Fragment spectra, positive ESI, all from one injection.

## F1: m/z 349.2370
strong (>30%): 107.0851 [C8H11+] 119.0857 [C9H11+] 131.0856 [C10H11+] 133.1016 [C10H13+] 145.1012 [C11H13+] 147.1168 [C11H15+] 159.1161 [C12H15+] 271.2058 [C19H27O+] 289.2159 [C19H29O2+] 313.2166 [C21H29O2+]
-> Composition C21H33O4+; not identified further. Likely class: Steroids and steroid derivatives. RT = 308 s

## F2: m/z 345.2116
strong (>30%): 86.0970 [C5H12N+] 127.0867 [C6H11N2O+] 129.1016 [C6H13N2O+] 141.1024 [C7H13N2O+] 169.0970 [C8H13N2O2+] 186.1232 [C8H16N3O2+]
medium (5-30%): 72.0818 84.0807 [C5H10N+] 110.0711 [C5H8N3+] 152.0710 [C8H10NO2+]
-> Likely formula C15H28N4O5 ([M+H]+, ion C15H29N4O5+). RT = 221 s.
Ranked candidates for C15H28N4O5 [M+H]+: Asn-Val-Leu, CC(C)CC(NC(=O)C(NC(=O)C(N)CC(N)=O)C(C)C)C(=O)O, p=19%; Asn-Val-Ile, CCC(C)C(NC(=O)C(NC(=O)C(N)CC(N)=O)C(C)C)C(=O)O, p=5%; none of these, p=76%

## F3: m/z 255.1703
strong (>30%): 97.0282 [C5H5O2+] 157.0609 [C6H9N2O3+]
medium (5-30%): 114.0552 [C5H8NO2+] 129.0653 [C5H9N2O2+] 158.0652 185.0928 [C8H13N2O3+]
weak (<5%): 86.0606 227.1384
-> Likely formula C13H22N2O3 ([M+H]+, ion C13H23N2O3+). Likely class: Diazines. RT = 328 s

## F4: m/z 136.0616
strong (>30%): 119.0351 [C5H3N4+] 136.0615 [C5H6N5+ precursor]
medium (5-30%): 92.0241 [C4H2N3+] 94.0409 [C4H4N3+] 110.0355 120.0389
weak (<5%): 93.0456 109.0500 [C4H5N4+]
-> Neutral formula C5H5N5 ([M+H]+); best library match Adenine, SMILES Nc1ncnc2[nH]cnc12. Class: Organoheterocyclic compounds / Imidazopyrimidines. RT = 24 s

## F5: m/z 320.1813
strong (>30%): 84.0805 [C5H10N+] 86.0970 [C5H12N+] 110.0712 [C5H8N3+] 116.0706 [C5H10NO2+] 129.1021 [C6H13N2O+] 132.1027 [C6H14NO2+] 141.0661 [C6H9N2O2+] 159.0765 [C6H11N2O3+] 161.0916 [C6H13N2O3+]
medium (5-30%): 136.0751 [C8H10NO+]
-> Likely formula C13H25N3O6 ([M+H]+, ion C13H26N3O6+). RT = 195 s.
Ranked candidates for C13H25N3O6 [M+H]+: Ser-Thr-Ile, CCC(C)C(NC(=O)C(NC(=O)C(N)CO)C(C)O)C(=O)O, p=8%; Ser-Thr-Leu, CC(C)CC(NC(=O)C(NC(=O)C(N)CO)C(C)O)C(=O)O, p=3%; none of these, p=89%

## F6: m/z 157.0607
strong (>30%): 97.0285 [C5H5O2+]
medium (5-30%): 68.9981 114.0546 [C5H8NO2+] 157.0608 [C6H9N2O3+ precursor]
weak (<5%): 98.0311
-> Composition C6H9N2O3+; not identified further. Likely class: Diazines. Possibly formed in the source. RT = 304 s

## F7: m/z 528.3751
strong (>30%): 86.0963 [C5H12N+] 157.1340 [C8H17N2O+] 185.1281 [C9H17N2O2+] 185.1644 [C10H21N2O+] 284.1972 [C14H26N3O3+]
medium (5-30%): 120.0812 [C8H10N+] 129.1027 [C6H13N2O+] 213.1603 [C11H21N2O2+] 229.1554 [C11H21N2O3+] 245.1866 [C12H25N2O3+]
-> Likely formula C26H49N5O6 ([M+H]+, ion C26H50N5O6+). RT = 279 s

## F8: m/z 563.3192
strong (>30%): 86.0966 [C5H12N+] 158.0928 [C6H12N3O2+] 185.1650 [C10H21N2O+] 186.0872 [C7H12N3O3+] 213.1597 [C11H21N2O2+] 327.2028 [C15H27N4O4+]
medium (5-30%): 120.0810 [C8H10N+] 129.1028 [C6H13N2O+] 228.1340 [C10H18N3O3+] 351.1666 [C16H23N4O5+]
-> Likely formula C27H42N6O7 ([M+H]+, ion C27H43N6O7+). Likely class: Carboxylic acids and derivatives. RT = 247 s

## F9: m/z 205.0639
strong (>30%): 85.0113 [C4H5S+] 102.0373 [C4H8NS+]
medium (5-30%): 84.0811 [C5H10N+] 86.0129 102.0551 [C4H8NO2+] 112.1126 116.0160 [C4H6NOS+]
weak (<5%): 58.9966 84.9599 87.0069 [C3H3O3+]
-> Likely formula C7H12N2O3S ([M+H]+, ion C7H13N2O3S+). Likely class: Carboxylic acids and derivatives. RT = 32 s.
Ranked candidates for C7H12N2O3S [M+H]+: C=CSCC(N)C(=O)NCC(=O)O (in silico), p=18%; 2-[(2-methyl-1,3-thiazolidine-4-carbonyl)amino]acetic acid, CC1NC(C(=O)NCC(=O)O)CS1, p=6%; none of these, p=76%

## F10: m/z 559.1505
strong (>30%): 159.0280 291.0701
medium (5-30%): 129.1020 [C6H13N2O+] 137.0452 160.0309 224.0380 292.0718
-> Composition C20H24N8NaO10+; not identified further. Likely class: Purine nucleosides. RT = 60 s

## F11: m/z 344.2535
strong (>30%): 86.0967 [C5H12N+] 120.0808 [C8H10N+] 185.1649 [C10H21N2O+]
medium (5-30%): 72.0811 [C4H10N+] 84.0818 129.1022 [C6H13N2O+] 132.1013 [C6H14NO2+] 156.0782 229.1555 [C11H21N2O3+] 245.1857 [C12H25N2O3+]
-> Likely formula C17H33N3O4 ([M+H]+, ion C17H34N3O4+). RT = 247 s

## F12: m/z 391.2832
strong (>30%): 213.1640 [C16H21+] 254.2035 [C19H26+•] 255.2092 355.2632 [C24H35O2+]
medium (5-30%): 133.1018 [C10H13+] 147.1159 [C11H15+] 159.1174 [C12H15+] 161.1339 173.1338 356.2645
-> cholic acid, CC(CCC(=O)O)C1CCC2C3C(O)CC4CC(O)CCC4(C)C3CC(O)C12C or a close isomer (C24H40O5, [M+H-H2O]+). Likely class: Steroids and steroid derivatives. RT = 327 s.
Ranked candidates: 3alpha,12alpha-Dihydroxy-5beta-chol-8-en-24-oic Acid, CC(CCC(=O)O)C1CCC2C3=C(CC(O)C21C)C1(C)CCC(O)CC1CC3 as [M+H]+, p=16%; cholic acid, CC(CCC(=O)O)C1CCC2C3C(O)CC4CC(O)CCC4(C)C3CC(O)C12C as [M+H-H2O]+, p=10%; avicholic acid, CC(CCC(=O)O)C1C(O)CC2C3C(O)CC4CC(O)CCC4(C)C3CCC21C as [M+H-H2O]+, p=3%; none of these, p=71%

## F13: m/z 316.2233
strong (>30%): 86.0972 [C5H12N+] 157.1325 188.0712
medium (5-30%): 84.0818 120.0808 [C8H10N+] 129.1023 [C6H13N2O+] 132.1013 [C6H14NO2+] 144.0800 [C10H10N+] 146.0617 159.0919 [C10H11N2+]
-> Likely formula C15H29N3O4 ([M+H]+, ion C15H30N3O4+). RT = 244 s.
Ranked candidates for C15H29N3O4 [M+H]+: Leu-Ala-Leu, CC(C)CC(N)C(=O)NC(C)C(=O)NC(CC(C)C)C(=O)O, p=13%; Leu-Ala-Ile, CCC(C)C(NC(=O)C(C)NC(=O)C(N)CC(C)C)C(=O)O, p=4%; Ile-Ala-Leu, CCC(C)C(N)C(=O)NC(C)C(=O)NC(CC(C)C)C(=O)O, p=4%; Ile-Ala-Ile, CCC(C)C(N)C(=O)NC(C)C(=O)NC(C(=O)O)C(C)CC, p=3%; none of these, p=76%

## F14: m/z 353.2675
strong (>30%): 95.0863 [C7H11+] 107.0857 [C8H11+] 109.1008 [C8H13+] 121.1008 [C9H13+] 135.1170 [C10H15+] 147.1169 [C11H15+] 149.1324 [C11H17+] 161.1323 [C12H17+] 163.1483 [C12H19+] 189.1640 [C14H21+]
-> Likely formula C21H36O4 ([M+H]+, ion C21H37O4+). RT = 358 s

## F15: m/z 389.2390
strong (>30%): 86.0972 [C5H12N+] 173.1286 [C8H17N2O2+]
medium (5-30%): 84.0816 [C5H10N+] 120.0809 [C8H10N+] 129.1019 [C6H13N2O+] 174.1304 189.1228 [C8H17N2O3+] 201.1231 [C9H17N2O3+]
weak (<5%): 110.0715 128.1079
-> Likely formula C17H32N4O6 ([M+H]+, ion C17H33N4O6+). Likely class: Polypeptides. RT = 234 s.
Ranked candidates for C17H32N4O6 [M+H]+: CC(C)CC(NC(=O)C(N)CO)C(=O)NC(CC(C)C)C(=O)NCC(=O)O (in silico), p=12%; CCC(C)C(NC(=O)C(N)CO)C(=O)NC(CC(C)C)C(=O)NCC(=O)O (in silico), p=3%; none of these, p=85%

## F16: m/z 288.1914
strong (>30%): 129.1022 [C6H13N2O+]
medium (5-30%): 72.0814 [C4H10N+] 86.0967 [C5H12N+] 110.0702 120.0812 [C8H10N+]
weak (<5%): 84.0817 [C5H10N+] 130.1048 132.1027 [C6H14NO2+] 157.0987 268.1410
-> Likely formula C13H25N3O4 ([M+H]+, ion C13H26N3O4+). Likely class: Carboxylic acids and derivatives. RT = 222 s.
Ranked candidates for C13H25N3O4 [M+H]+: Gly-Val-Leu, CC(C)CC(NC(=O)C(NC(=O)CN)C(C)C)C(=O)O, p=32%; Gly-Val-Ile, CCC(C)C(NC(=O)C(NC(=O)CN)C(C)C)C(=O)O, p=7%; none of these, p=61%

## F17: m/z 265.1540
strong (>30%): 110.0715 120.0807 [C8H10N+] 129.1021 [C6H13N2O+]
medium (5-30%): 70.0658 [C4H8N+] 72.0820 84.0814 [C5H10N+] 86.0967 [C5H12N+] 112.0866 136.0781 141.1025 [C7H13N2O+]
-> Likely formula C14H20N2O3 ([M+H]+, ion C14H21N2O3+). Likely class: Carboxylic acids and derivatives. RT = 221 s

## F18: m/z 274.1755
strong (>30%): 84.0810 [C5H10N+] 86.0968 [C5H12N+] 110.0711 [C5H8N3+] 115.0861 [C5H11N2O+] 129.1025 [C6H13N2O+] 132.1016 [C6H14NO2+]
medium (5-30%): 70.0662 120.0798 [C8H10N+] 136.0759 [C8H10NO+] 175.1190
-> Likely formula C12H23N3O4 ([M+H]+, ion C12H24N3O4+). RT = 201 s

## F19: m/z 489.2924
strong (>30%): 139.1118 [C9H15O+] 227.1392 [C11H19N2O3+] 245.1498 [C11H21N2O4+]
medium (5-30%): 111.1169 [C8H15+] 140.1153 156.1385 [C9H18NO+] 157.1226 [C9H17O2+] 184.1335 [C10H18NO2+] 199.1444 [C10H19N2O2+] 246.1531
-> Composition C22H41N4O8+; not identified further. Likely class: Carboxylic acids and derivatives. RT = 315 s

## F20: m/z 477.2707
strong (>30%): 86.0973 [C5H12N+] 120.0810 [C8H10N+] 129.1019 [C6H13N2O+] 187.1433 [C9H19N2O2+]
medium (5-30%): 84.0811 [C5H10N+] 110.0718 [C5H8N3+] 136.0757 [C8H10NO+] 215.1396 [C10H19N2O3+] 217.1362 229.1540 [C11H21N2O3+]
-> Likely formula C24H36N4O6 ([M+H]+, ion C24H37N4O6+). RT = 262 s.
Ranked candidates for C24H36N4O6 [M+H]+: CC(C)CC(NC(=O)C(N)C(C)O)C(=O)NC(Cc1ccccc1)C(=O)N1CCCC1C(=O)O (in silico), p=10%; CCC(C)C(NC(=O)C(N)C(C)O)C(=O)NC(Cc1ccccc1)C(=O)N1CCCC1C(=O)O (in silico), p=8%; none of these, p=82%

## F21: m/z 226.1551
strong (>30%): 113.0710 [C5H9N2O+] 156.0770 [C6H10N3O2+]
medium (5-30%): 96.0446 [C5H6NO+] 139.0507 [C6H7N2O2+] 157.0792
-> Likely formula C11H19N3O2 ([M+H]+, ion C11H20N3O2+). Likely class: Diazines. RT = 243 s.
Ranked candidates for C11H19N3O2 [M+H]+: CCCC(C)C1(CC)C(=N)NC(O)=NC1=O, p=38%; none of these, p=62%

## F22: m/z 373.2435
strong (>30%): 84.0455 86.0969 [C5H12N+] 120.0803 [C8H10N+] 129.0650 [C5H9N2O2+] 129.1017 [C6H13N2O+] 196.1446 [C10H18N3O+] 197.1288 [C10H17N2O2+] 214.1540 [C10H20N3O2+] 215.1408
medium (5-30%): 132.1020 [C6H14NO2+]
-> Likely formula C17H32N4O5 ([M+H]+, ion C17H33N4O5+). RT = 234 s

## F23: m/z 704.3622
strong (>30%): 120.0809 [C8H10N+] 165.1021 [C9H13N2O+] 201.0870 [C8H13N2O4+] 229.1548 [C11H21N2O3+] 276.1347 [C14H18N3O3+] 348.1559 365.1818 476.2150
medium (5-30%): 173.0923 [C7H13N2O3+] 339.2025
-> Likely formula C33H49N7O10 ([M+H]+, ion C33H50N7O10+). Likely class: Polypeptides. RT = 253 s

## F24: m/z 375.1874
strong (>30%): 84.0452 [C4H6NO+] 86.0970 [C5H12N+] 102.0547 [C4H8NO2+] 120.0811 [C8H10N+] 129.1018 [C6H13N2O+] 132.1017 [C6H14NO2+] 136.0387 [C7H6NO2+] 157.0607 [C6H9N2O3+] 181.0597 216.0971 [C8H14N3O4+]
-> Likely formula C15H26N4O7 ([M+H]+, ion C15H27N4O7+). RT = 197 s.
Ranked candidates for C15H26N4O7 [M+H]+: Asn-Glu-Leu, CC(C)CC(NC(=O)C(CCC(=O)O)NC(=O)C(N)CC(N)=O)C(=O)O, p=13%; Asn-Glu-Ile, CCC(C)C(NC(=O)C(CCC(=O)O)NC(=O)C(N)CC(N)=O)C(=O)O, p=9%; none of these, p=78%

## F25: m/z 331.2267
strong (>30%): 123.0797 [C8H11O+] 145.1009 [C11H13+] 159.1179 161.1322 [C12H17+] 173.1324 [C13H17+] 283.2055 [C20H27O+] 331.2274 [C21H31O3+ precursor]
medium (5-30%): 147.1161 [C11H15+] 171.1188 237.0446
-> Composition C21H31O3+; not identified further. RT = 314 s.
Ranked candidates for C21H30O3 [M+H]+: 21-hydroxyprogesterone64-85-7, CC12CCC(=O)C=C1CCC1C2CCC2(C)C(C(=O)CO)CCC12, p=21%; 19-Hydroxyprogesterone, CC(=O)C1CCC2C3CCC4=CC(=O)CCC4(CO)C3CCC12C, p=15%; CC12CCC(O)CC1=CCC1C2CCC2(C)C1CCC21OCC1=O, p=10%; none of these, p=54%

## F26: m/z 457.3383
strong (>30%): 86.0968 [C5H12N+] 185.1652 [C10H21N2O+] 213.1595 [C11H21N2O2+] 245.1868 [C12H25N2O3+]
medium (5-30%): 120.0786 129.1023 [C6H13N2O+] 187.1420 199.1805 [C11H23N2O+] 214.1624 229.1574 [C14H19N3+•]
-> Likely formula C23H44N4O5 ([M+H]+, ion C23H45N4O5+). RT = 273 s

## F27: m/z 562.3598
strong (>30%): 86.0968 [C5H12N+] 185.1651 [C10H21N2O+] 213.1597 [C11H21N2O2+]
medium (5-30%): 157.1339 [C8H17N2O+] 166.0866 [C9H12NO2+] 185.1286 [C9H17N2O2+] 186.1690 214.1628 237.1236 [C12H17N2O3+] 326.2447 [C17H32N3O3+]
-> Likely formula C29H47N5O6 ([M+H]+, ion C29H48N5O6+). Likely class: Polypeptides. RT = 286 s

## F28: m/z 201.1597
strong (>30%): 86.0964 [C5H12N+] 156.1387 [C9H18NO+]
medium (5-30%): 69.0713 72.0810 [C4H10N+] 97.0293 [C5H5O2+] 100.0750 [C5H10NO+] 111.1175 [C8H15+] 114.0551 [C5H8NO2+] 139.1112 [C9H15O+] 157.1424
-> Composition C10H21N2O2+; not identified further. RT = 248 s

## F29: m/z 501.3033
strong (>30%): 86.0972 [C5H12N+] 110.0706 [C5H8N3+] 129.1021 [C6H13N2O+] 136.0764 [C8H10NO+] 147.0764 [C5H11N2O3+] 196.1432 [C8H16N6+•] 197.1283 [C10H17N2O2+] 214.1561 242.1507 [C11H20N3O3+] 260.1603 [C11H22N3O4+]
-> Likely formula C22H40N6O7 ([M+H]+, ion C22H41N6O7+). Likely class: Polypeptides. RT = 225 s

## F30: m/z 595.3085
strong (>30%): 129.1021 [C6H13N2O+] 595.3095 [C27H43N6O9+ precursor]
medium (5-30%): 84.0813 [C5H10N+] 166.0858 [C9H12NO2+] 200.1403 267.1350 [C14H15N6+] 311.1725 [C16H25NO5+•] 329.1815 412.2194 [C18H30N5O6+] 430.2313
-> Likely formula C27H42N6O9 ([M+H]+, ion C27H43N6O9+). Likely class: Carboxylic acids and derivatives. RT = 207 s.
Ranked candidates for C27H42N6O9 [M+H]+: CC(NC(=O)C(N)CCCCN)C(=O)NC(CCC(=O)O)C(=O)NC(C(=O)NC(Cc1ccccc1)C(=O)O)C(C)O (in silico), p=19%; none of these, p=81%

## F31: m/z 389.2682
strong (>30%): 371.2572 [C24H35O3+] 389.2690 [C24H37O4+ precursor]
medium (5-30%): 135.1166 [C10H15+] 145.1004 [C11H13+] 147.1171 [C11H15+] 159.1168 [C12H15+] 175.1115 [C12H15O+] 277.1811 353.2475 [C24H33O2+] 355.2631
-> Composition C24H37O4+; not identified further. Likely class: Steroids and steroid derivatives. RT = 350 s.
Ranked candidates for C24H36O4 [M+H]+: 3beta-Hydroxy-7-oxochol-5-en-24-oic Acid, CC(CCC(=O)O)C1CCC2C3C(=O)C=C4CC(O)CCC4(C)C3CCC12C, p=6%; 3,6-Diketocholanic acid, CC(CCC(=O)O)C1CCC2C3CC(=O)C4CC(=O)CCC4(C)C3CCC12C, p=5%; 3beta-Hydroxy-11-oxo-5beta-chol-8-en-24-oic Acid, CC(CCC(=O)O)C1CCC2C3=C(C(=O)CC21C)C1(C)CCC(O)CC1CC3, p=4%; none of these, p=85%

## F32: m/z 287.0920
strong (>30%): 147.0443 [C9H7O2+] 167.0338 [C8H7O4+]
medium (5-30%): 119.0480 168.0383 287.0918 [C16H15O5+ precursor]
weak (<5%): 91.0544 [C7H7+ benzyl/tropylium] 123.0432 [C7H7O2+] 223.1159
-> C16H14O5, seen as [M+H]+. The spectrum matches Sakuranetin, COc1cc(O)c2c(c1)OC(c1ccc(O)cc1)CC2=O (MSI level 2). Compound class: Phenylpropanoids and polyketides / Flavonoids. RT = 355 s

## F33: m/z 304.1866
strong (>30%): 84.0447 [C4H6NO+] 84.0813 [C5H10N+] 86.0967 [C5H12N+] 100.0758 [C5H10NO+] 110.0708 [C5H8N3+] 129.1018 [C6H13N2O+] 132.1022 [C6H14NO2+] 145.0971 [C6H13N2O2+]
medium (5-30%): 74.0611 130.0866 [C6H12NO2+]
-> Likely formula C13H25N3O5 ([M+H]+, ion C13H26N3O5+). RT = 205 s.
Ranked candidates for C13H25N3O5 [M+H]+: Thr-Ala-Leu, CC(C)CC(NC(=O)C(C)NC(=O)C(N)C(C)O)C(=O)O, p=7%; Thr-Ala-Ile, CCC(C)C(NC(=O)C(C)NC(=O)C(N)C(C)O)C(=O)O, p=6%; none of these, p=87%

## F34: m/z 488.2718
strong (>30%): 86.0970 [C5H12N+] 110.0714 [C5H8N3+] 129.1022 [C6H13N2O+] 132.1019 [C6H14NO2+] 143.1181 [C7H15N2O+] 159.0766 [C6H11N2O3+] 171.1127 [C8H15N2O2+] 187.0713 [C7H11N2O4+] 203.1392 [C9H19N2O3+] 286.1404 [C12H20N3O5+]
-> Likely formula C21H37N5O8 ([M+H]+, ion C21H38N5O8+). RT = 226 s.
Ranked candidates for C21H37N5O8 [M+H]+: CC(C)CC(NC(=O)C(C)NC(=O)C(CC(=O)O)NC(=O)C(C)NC(=O)C(N)C(C)C)C(=O)O (in silico), p=8%; CCC(C)C(NC(=O)C(C)NC(=O)C(CC(=O)O)NC(=O)C(C)NC(=O)C(N)C(C)C)C(=O)O (in silico), p=3%; none of these, p=89%

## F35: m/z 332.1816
strong (>30%): 84.0810 [C5H10N+] 86.0967 [C5H12N+] 102.0553 [C4H8NO2+] 110.0709 [C5H8N3+] 120.0813 [C8H10N+] 129.1021 [C6H13N2O+] 130.0859 [C6H12NO2+] 136.0762 [C8H10NO+] 155.0816 [C7H11N2O2+] 173.0921 [C7H13N2O3+]
-> Likely formula C14H25N3O6 ([M+H]+, ion C14H26N3O6+). RT = 208 s

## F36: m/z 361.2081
strong (>30%): 84.0450 [C4H6NO+] 84.0810 [C5H10N+] 86.0967 [C5H12N+] 110.0713 [C5H8N3+] 129.1021 [C6H13N2O+] 136.0758 [C8H10NO+] 140.0706 [C7H10NO2+] 184.1086 [C8H14N3O2+] 185.0921 [C8H13N2O3+]
medium (5-30%): 74.0610 [C3H8NO+]
-> Likely formula C15H28N4O6 ([M+H]+, ion C15H29N4O6+). RT = 203 s

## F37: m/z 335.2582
strong (>30%): 95.0852 [C7H11+] 107.0862 [C8H11+] 109.1009 [C8H13+] 119.0852 [C9H11+] 121.1017 [C9H13+] 133.1003 [C10H13+] 135.1166 [C10H15+] 147.1167 [C11H15+] 149.1330 [C11H17+] 161.1322 [C12H17+]
-> Composition C21H35O3+; not identified further. RT = 351 s

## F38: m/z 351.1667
strong (>30%): 86.0965 [C5H12N+] 110.0714 [C5H8N3+] 120.0806 [C8H10N+] 129.1026 [C6H13N2O+] 136.0755 [C8H10NO+] 141.0650 [C6H9N2O2+] 158.0922 [C6H12N3O2+] 166.0858 [C9H12NO2+]
medium (5-30%): 72.0819 84.0814 [C5H10N+]
-> Likely formula C16H22N4O5 ([M+H]+, ion C16H23N4O5+). RT = 209 s.
Ranked candidates for C16H22N4O5 [M+H]+: Asn-Ala-Phe, CC(NC(=O)C(N)CC(N)=O)C(=O)NC(Cc1ccccc1)C(=O)O, p=16%; Ala-Asn-Phe, CC(N)C(=O)NC(CC(N)=O)C(=O)NC(Cc1ccccc1)C(=O)O, p=3%; none of these, p=81%

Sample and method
Organism or sample type: Rattus norvegicus
MS platform: impact
Run details: method: C18 reversed-phase UHPLC, positive mode, Bruker maXis Impact; material: cecal content
